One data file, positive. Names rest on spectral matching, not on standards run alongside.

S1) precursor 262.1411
strong (>30%): 227.1275 262.1405 [precursor]
medium (5-30%): 120.0812 [C8H10N+] 163.1123 [C11H15O+] 181.1219 [C11H17O2+] 191.1066 [C12H15O2+] 243.1806
Interpretation: Composition C13H21NNaO3+; not identified further. Another ion of the same compound would help confirm this. Estimated probability 0.92. tR 208 s.

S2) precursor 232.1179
strong (>30%): 72.0811 [C4H10N+] 86.0966 [C5H12N+]
medium (5-30%): 56.9653 69.0339 [C4H5O+] 84.9598 85.0648 [C5H9O+] 87.0998 99.0443 [C5H7O2+] 116.0707 [C5H10NO2+] 117.0545 [C5H9O3+] 128.1074 [C7H14NO+] 145.1337 186.9909 187.1436
Interpretation: Composition C10H18NO5+; not identified further. Estimated probability 0.99. tR 43 s.

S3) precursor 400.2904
strong (>30%): 59.0495 [C3H7O+] 73.0650 [C4H9O+] 89.0597 [C4H9O2+] 103.0755 [C5H11O2+] 117.0910 [C6H13O2+] 133.0859 [C6H13O3+] 147.1015 [C7H15O3+] 161.1178 [C8H17O3+]
medium (5-30%): 87.0441 [C4H7O2+] 101.0602 [C5H9O2+] 118.0518 177.1121 [C8H17O4+] 301.1572 362.7149
Interpretation: C18H42NO8+; most likely C18H38O8 as [M+NH4]+. No structure assigned. Likely class: Organooxygen compounds. Estimated probability 0.99. tR 207 s.

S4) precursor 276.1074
strong (>30%): 138.0550 [C7H8NO2+]
medium (5-30%): 84.0445 [C4H6NO+] 96.0443 [C5H6NO+] 98.0601 [C5H8NO+] 126.0549 [C6H8NO2+] 144.0656 [C6H10NO3+] 168.0655 [C8H10NO3+] 186.0758 [C8H12NO4+]
weak (<5%): 70.0654 81.0336 85.0284 97.0285 109.0282 [C6H5O2+] 139.0584
Interpretation: Composition C11H18NO7+; not identified further. Likely class: Organooxygen compounds. Estimated probability 1.00. tR 26 s.

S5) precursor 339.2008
strong (>30%): 87.0441 [C4H7O2+]
medium (5-30%): 59.0496 [C3H7O+] 89.0597 [C4H9O2+] 101.0598 [C5H9O2+] 117.0546 [C5H9O3+] 133.0860 [C6H13O3+]
weak (<5%): 70.0655 103.0392 103.0754 131.0704 151.0391
Interpretation: C15H31O8+; most likely C15H30O8 as [M+H]+. No structure assigned. Estimated probability 0.92. tR 175 s.
Candidates for C15H30O8 [M+H]+, with the chance of each: COCCOCCOCCOCCOCCOCCC(=O)OC: 10% | CCOC(=O)COCCOCCOCCOCCOCCOC: 4% | other: 86%

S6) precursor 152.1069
strong (>30%): 107.0491 [C7H7O+] 110.0600 [C6H8NO+] 111.9684 152.1071 [precursor]
medium (5-30%): 70.9422 84.9599 100.0241 107.0855 [C8H11+] 111.0443 113.9638 128.0191 129.9789
weak (<5%): 56.9652 92.9000
Interpretation: Composition C9H14NO+; not identified further. Estimated probability 0.99. tR 79 s.
Candidates for C9H13NO [M+H]+, with the chance of each: Gepefrine, CC(N)Cc1cccc(O)c1: 10% | 4-Hydroxyamphetamine, CC(N)Cc1ccc(O)cc1: 4% | 4-(3-aminopropyl)phenol, NCCCc1ccc(O)cc1: 4% | other: 82%

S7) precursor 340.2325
strong (>30%): 87.0441 [C4H7O2+] 101.0597 [C5H9O2+]
medium (5-30%): 59.0495 [C3H7O+] 89.0598 [C4H9O2+]
weak (<5%): 73.0651 103.0754 117.0910 323.2059
Interpretation: C15H34NO7+; most likely C15H30O7 as [M+NH4]+. No structure assigned. Estimated probability 0.97. tR 203 s.

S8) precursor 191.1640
strong (>30%): 59.0496 [C3H7O+]
medium (5-30%): 57.0704 [C4H9+] 116.9662 139.9822 140.0298 167.9773 168.0249
weak (<5%): 105.9634 149.9404 150.0144
Interpretation: C10H23O3+; most likely C10H22O3 as [M+H]+. No structure assigned. Estimated probability 0.97. tR 237 s.
Candidates for C10H22O3 [M+H]+, with the chance of each: 1-(1-butoxypropan-2-yloxy)propan-2-ol, CCCCOCC(C)OCC(C)O: 21% | 3-(3-butoxypropoxy)propan-1-ol, CCCCOCCCOCCCO (in silico): 5% | 2-(2-butoxypropoxy)propan-1-ol, CCCCOC(C)COC(C)CO: 4% | other: 70%

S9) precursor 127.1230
strong (>30%): 84.0809 [C5H10N+]
medium (5-30%): 58.0656 [C3H8N+] 100.0243 105.0033 108.0443 109.0760 127.1229 [precursor]
weak (<5%): 72.0560 81.0449 85.0842 86.9927 109.0477 118.0349 123.0139
Interpretation: Composition C7H15N2+; not identified further. Estimated probability 0.99. tR 15 s.

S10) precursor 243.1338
strong (>30%): 84.0445 [C4H6NO+] 86.0965 [C5H12N+] 132.1019 [C6H14NO2+] 197.1283 [C10H17N2O2+]
medium (5-30%): 129.0658 [C5H9N2O2+] 243.1348 [precursor]
weak (<5%): 102.0915 141.0661
Interpretation: C11H19N2O4+; most likely C11H18N2O4 as [M+H]+. No structure assigned. Estimated probability 0.82. tR 144 s.
Candidates for C11H18N2O4 [M+H]+, with the chance of each: 3-(5-butan-2-yl-3,6-dioxopiperazin-2-yl)propanoic acid, CCC(C)C1NC(=O)C(CCC(=O)O)NC1=O: 4% | PyroglutamylIsoleucine, CCC(C)C(NC(=O)C1CCC(=O)N1)C(=O)O: 4% | Pyroglutamylleucine, CC(C)CC(NC(=O)C1CCC(=O)N1)C(=O)O: 4% | other: 88%

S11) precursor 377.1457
strong (>30%): 243.0875 [C12H11N4O2+ from *n1c2nc(=O)[nH]c(=O)c-2nc2cc(C)c(C)cc21] 377.1430 [precursor]
medium (5-30%): 57.0338 [C3H5O+] 69.0338 [C4H5O+] 99.0438 [C5H7O2+] 172.0870 [C10H10N3+] 216.0762 [C11H10N3O2+] 244.0910
weak (<5%): 75.0439 [C3H7O2+] 81.0335 [C5H5O+] 200.0808 359.1336 [C17H19N4O5+]
Interpretation: Level 2: Riboflavin | C17H20N4O6 | [M+H]+ | c12nc3cc(C)c(C)cc3n(CC(O)C(O)C(O)CO)c-1nc(=O)[nH]c2=O. tR 149 s.

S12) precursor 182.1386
strong (>30%): 59.0496 [C3H7O+] 89.0597 [C4H9O2+] 113.9637 131.9742
medium (5-30%): 72.9373 103.0753 [C5H11O2+] 107.0702 [C4H11O3+] 123.0440 125.0234 136.0757 141.9587 159.9691 165.0546 165.1130 [C7H17O4+]
Interpretation: C7H20NO4+; most likely C7H16O4 as [M+NH4]+. No structure assigned. Estimated probability 0.99. tR 30 s.
Candidates for C7H16O4 [M+NH4]+, with the chance of each: Triethylene glycol monomethyl ether, COCCOCCOCCO: 28% | 1-[2-(2-hydroxyethoxy)ethoxy]propan-2-ol, CC(O)COCCOCCO: 13% | 3-[2-(2-hydroxyethoxy)ethoxy]propan-1-ol, OCCCOCCOCCO: 7% | 2-[2-(2-hydroxyethoxy)ethoxy]propan-1-ol, CC(CO)OCCOCCO (in silico): 3% | other: 49%

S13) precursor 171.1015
strong (>30%): 55.0547 [C4H7+] 83.0856 [C6H11+] 97.1012 [C7H13+]
medium (5-30%): 55.0182 [C3H3O+] 67.0545 [C5H7+] 69.0701 [C5H9+] 72.0446 79.0544 [C6H7+] 81.0700 [C6H9+] 89.0709 107.0855 [C8H11+] 125.0960 [C8H13O+] 130.9664 148.9769
Interpretation: Composition C9H15O3+; not identified further. Likely class: Lactones. Estimated probability 1.00. tR 192 s.

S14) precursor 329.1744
strong (>30%): 329.1744 [precursor]
medium (5-30%): 147.0440 [C9H7O2+] 293.1538 [C20H21O2+]
weak (<5%): 123.0439 [C7H7O2+] 137.0599 [C8H9O2+] 145.1016 [C11H13+] 161.0602 [C10H9O2+] 213.0907 [C14H13O2+] 237.1273 [C17H17O+] 249.1276 [C18H17O+] 251.1064 [C17H15O2+] 265.1213 [C18H17O2+] 275.1436 [C20H19O+] 311.1639 [C20H23O3+]
Interpretation: Composition C20H25O4+; not identified further. Estimated probability 0.99. tR 240 s.

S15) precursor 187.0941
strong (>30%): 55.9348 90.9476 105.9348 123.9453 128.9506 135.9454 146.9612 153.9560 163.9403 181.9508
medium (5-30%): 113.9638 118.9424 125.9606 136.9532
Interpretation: Not annotated. tR 60 s.

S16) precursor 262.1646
strong (>30%): 111.0439 [C6H7O2+] 163.1120 [C11H15O+] 181.1219 [C11H17O2+] 191.1068 [C12H15O2+] 227.1279 [C12H19O4+]
medium (5-30%): 90.9766 109.1008 [C8H13+] 111.0804 [C7H11O+] 121.1009 [C9H13+] 135.1175 [C10H15+] 145.1006 [C11H13+] 153.1276 [C10H17O+] 173.0966 [C12H13O+] 209.1175 [C12H17O3+]
Interpretation: C12H24NO5+; most likely C12H20O5 as [M+NH4]+. No structure assigned. Estimated probability 0.97. tR 210 s.
Candidates for C12H20O5 [M+NH4]+, with the chance of each: 4-Oxododecanedioic acid, O=C(O)CCCCCCCC(=O)CCC(=O)O: 30% | 6-Oxododecanedioic acid, O=C(O)CCCCCC(=O)CCCCC(=O)O: 4% | other: 66%

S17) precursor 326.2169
strong (>30%): 87.0440 [C4H7O2+]
medium (5-30%): 59.0497 [C3H7O+] 89.0597 [C4H9O2+] 103.0390 [C4H7O3+] 117.0544 [C5H9O3+] 133.0858 [C6H13O3+] 281.1591 [C12H25O7+]
weak (<5%): 133.0766 148.8350 220.8174 326.2159 [precursor]
Interpretation: C14H32NO7+; most likely C14H28O7 as [M+NH4]+. No structure assigned. Estimated probability 0.93. tR 141 s.
Candidates for C14H28O7 [M+NH4]+, with the chance of each: CCOCCOCCOCCOCCOCCOC(C)=O: 25% | other: 75%

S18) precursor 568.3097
strong (>30%): 70.0654 [C4H8N+] 266.1142 286.1768 383.2303
medium (5-30%): 86.0963 [C5H12N+] 168.0767 [C7H10N3O2+] 183.1487 [C10H19N2O+] 195.1131 [C10H15N2O2+] 283.1382 [C11H23O8+] 335.1709 363.1643 431.0704 448.2570 550.2976 [C25H40N7O7+]
Interpretation: C25H42N7O8+; most likely C25H41N7O8 as [M+H]+. No structure assigned. Likely class: Polypeptides. Estimated probability 0.93. tR 128 s.

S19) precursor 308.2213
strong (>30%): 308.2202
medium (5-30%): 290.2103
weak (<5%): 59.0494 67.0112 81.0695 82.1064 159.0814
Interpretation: No annotation. tR 237 s.

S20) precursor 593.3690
strong (>30%): 253.1950 [C19H25+] 271.2054 [C19H27O+] 413.3055 [C27H41O3+] 431.3155 [C27H43O4+]
medium (5-30%): 85.0285 [C4H5O2+] 107.0855 [C8H11+] 109.1011 [C8H13+] 121.1012 [C9H13+] 147.1176 [C11H15+] 157.1010 [C12H13+] 254.1988 272.2087 355.2630 [C24H35O2+] 414.3080
Interpretation: C33H53O9+; most likely C33H52O9 as [M+H]+. No structure assigned. Estimated probability 0.91. tR 244 s.

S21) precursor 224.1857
strong (>30%): 59.0496 [C3H7O+] 73.0651 [C4H9O+] 155.9746
medium (5-30%): 87.0804 [C5H11O+] 89.0598 [C4H9O2+] 113.9638 131.1068 [C7H15O2+] 141.9590 156.9834 159.9686 177.9566 200.9719
weak (<5%): 131.9741 174.9940
Interpretation: C10H26NO4+; most likely C10H22O4 as [M+NH4]+. No structure assigned. Estimated probability 0.99. tR 168 s.
Candidates for C10H22O4 [M+NH4]+, with the chance of each: COCC(C)OCC(C)OCC(C)O: 10% | 3-[3-(3-methoxypropoxy)propoxy]propan-1-ol, COCCCOCCCOCCCO: 9% | other: 81%

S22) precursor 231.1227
strong (>30%): 83.0856 [C6H11+] 111.0804 [C7H11O+] 175.0967 [C8H15O4+] 213.1126 [C11H17O4+] 231.1219 [precursor]
medium (5-30%): 55.0548 [C4H7+] 57.0339 [C3H5O+] 69.0700 [C5H9+] 84.9597 93.0699 [C7H9+] 121.1014 [C9H13+] 129.0912 [C7H13O2+] 157.0860 [C8H13O3+] 167.1065 [C10H15O2+]
Interpretation: Composition C11H19O5+; not identified further. Estimated probability 1.00. tR 158 s.

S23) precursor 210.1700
strong (>30%): 59.0497 [C3H7O+] 149.0602
medium (5-30%): 56.9653 57.0342 [C3H5O+] 70.0655 84.9598 89.0596 [C4H9O2+] 99.0441 [C5H7O2+] 105.0335 117.0910 [C6H13O2+] 124.0391 151.1120 192.0652
weak (<5%): 63.9963
Interpretation: C9H24NO4+; most likely C9H20O4 as [M+NH4]+. No structure assigned. Estimated probability 0.96. tR 121 s.
Candidates for C9H20O4 [M+NH4]+, with the chance of each: 2-[2-(2-hydroxypropoxy)propoxy]propan-1-ol, CC(O)COC(C)COC(C)CO: 8% | 3-[3-(3-hydroxypropoxy)propoxy]propan-1-ol, OCCCOCCCOCCCO: 8% | other: 84%

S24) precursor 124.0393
strong (>30%): 96.0443 [C5H6NO+] 124.0393 [precursor]
weak (<5%): 80.0496 [C5H6N+] 81.0448 97.0476 107.0602
Interpretation: Composition C6H6NO2+; not identified further. Estimated probability 1.00. tR 19 s.

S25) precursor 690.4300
strong (>30%): 89.0597 [C4H9O2+] 215.1280 [C11H19O4+]
medium (5-30%): 133.0858 [C6H13O3+] 259.1534 [C13H23O5+] 303.1772
weak (<5%): 56.9472 79.0544 81.0335 [C5H5O+] 112.0329 125.0967 [C8H13O+] 178.1536 215.1608
Interpretation: C31H64NO15+; most likely C31H60O15 as [M+NH4]+. No structure assigned. Estimated probability 0.96. tR 250 s.
Candidates for C31H60O15 [M+NH4]+, with the chance of each: O=C(O)CCCCCCCC(=O)OCCOCCOCCOCCOCCOCCOCCOCCOCCOCCOCCO (in silico): 20% | other: 80%

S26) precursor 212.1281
strong (>30%): 112.0758 [C6H10NO+]
medium (5-30%): 82.0263 84.9597 88.0758 [C4H10NO+] 105.0337 [C7H5O+] 113.0591 [C6H9O2+] 149.0597 [C9H9O2+] 167.0346 193.1334 194.1175 [C11H16NO2+] 194.1357 212.1280 [precursor]
weak (<5%): 111.0445 [C6H7O2+] 194.0816
Interpretation: Composition C11H18NO3+; not identified further. Estimated probability 1.00. tR 77 s.

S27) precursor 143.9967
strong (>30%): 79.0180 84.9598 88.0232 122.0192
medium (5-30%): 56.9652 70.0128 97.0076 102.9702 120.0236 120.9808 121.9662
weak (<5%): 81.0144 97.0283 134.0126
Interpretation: No confident match or formula. tR 222 s.

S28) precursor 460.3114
strong (>30%): 89.0597 [C4H9O2+] 133.0860 [C6H13O3+]
medium (5-30%): 59.0495 [C3H7O+] 87.0440 [C4H7O2+] 102.0914 147.1021 [C7H15O3+] 177.1120 [C8H17O4+] 191.1268 443.2836 [C20H43O10+]
weak (<5%): 73.0652 86.0969 103.0749 330.8832
Interpretation: C20H46NO10+; most likely C20H42O10 as [M+NH4]+. No structure assigned. Likely class: Organooxygen compounds. Estimated probability 0.96. tR 183 s.

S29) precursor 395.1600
strong (>30%): 349.1535 [C21H21N2O3+]
medium (5-30%): 70.0653 [C4H8N+] 221.0693 247.0846 [C13H13NO4+•] 261.1022 [C17H13N2O+] 305.1262 [C16H19NO5+•]
weak (<5%): 130.0375 168.0453 235.0857 250.1844 279.1126 350.1576 382.8206 387.8446
Interpretation: Ion formula probably C22H23N2O5+. Estimated probability 0.58. tR 156 s.

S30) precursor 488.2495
strong (>30%): 70.0654 [C4H8N+] 226.1182 [C10H16N3O3+] 263.1391 [C14H19N2O3+]
medium (5-30%): 115.0866 [C5H11N2O+] 169.8239 198.1240 [C9H16N3O2+] 209.7601
Interpretation: Composition C24H34N5O6+; not identified further. Estimated probability 1.00. tR 147 s.

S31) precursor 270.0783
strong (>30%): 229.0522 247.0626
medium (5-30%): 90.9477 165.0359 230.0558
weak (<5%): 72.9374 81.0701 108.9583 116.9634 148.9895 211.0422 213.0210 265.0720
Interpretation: No annotation. tR 198 s.

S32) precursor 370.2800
strong (>30%): 59.0495 [C3H7O+]
medium (5-30%): 89.0597 [C4H9O2+] 103.0751 [C5H11O2+] 117.0909 [C6H13O2+] 133.0858 [C6H13O3+] 161.1171 [C8H17O3+]
weak (<5%): 73.0651 [C4H9O+] 87.0442 [C4H7O2+] 101.0598 115.0755 175.1329 [C9H19O3+] 177.1118 [C8H17O4+] 219.1588 279.9761
Interpretation: C17H40NO7+; most likely C17H36O7 as [M+NH4]+. No structure assigned. Estimated probability 0.95. tR 208 s.
Candidates for C17H36O7 [M+NH4]+, with the chance of each: CC(O)COC(C)COC(C)COC(C)COC(C)COCCO (in silico): 10% | CC(CO)OCC(C)OCC(C)OCC(C)OCC(C)OCCO (in silico): 3% | other: 87%

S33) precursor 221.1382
strong (>30%): 101.0597 [C5H9O2+]
medium (5-30%): 59.0495 [C3H7O+] 75.0440 [C3H7O2+] 83.0493 [C5H7O+] 89.0597 [C4H9O2+] 90.9765
weak (<5%): 57.0339 [C3H5O+] 84.9599 118.9336
Interpretation: C10H21O5+; most likely C10H20O5 as [M+H]+. No structure assigned. Estimated probability 0.97. tR 82 s.
Candidates for C10H20O5 [M+H]+, with the chance of each: 2-[2-(2-methoxyethoxy)ethoxy]ethyl propanoate, CCC(=O)OCCOCCOCCOC: 7% | 1-[2-[2-(2-methoxyethoxy)ethoxy]ethoxy]propan-2-one, COCCOCCOCCOCC(C)=O (in silico): 5% | other: 88%

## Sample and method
Sample origin: Homo sapiens
MS platform: Q Exactive
Study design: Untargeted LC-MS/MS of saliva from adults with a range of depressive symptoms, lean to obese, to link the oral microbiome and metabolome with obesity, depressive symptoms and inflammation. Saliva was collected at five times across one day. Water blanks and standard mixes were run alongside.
Extract: 80% methanol
Time: 10:00 h
Material: saliva
Project: SEED - Saliva Dataset
Repository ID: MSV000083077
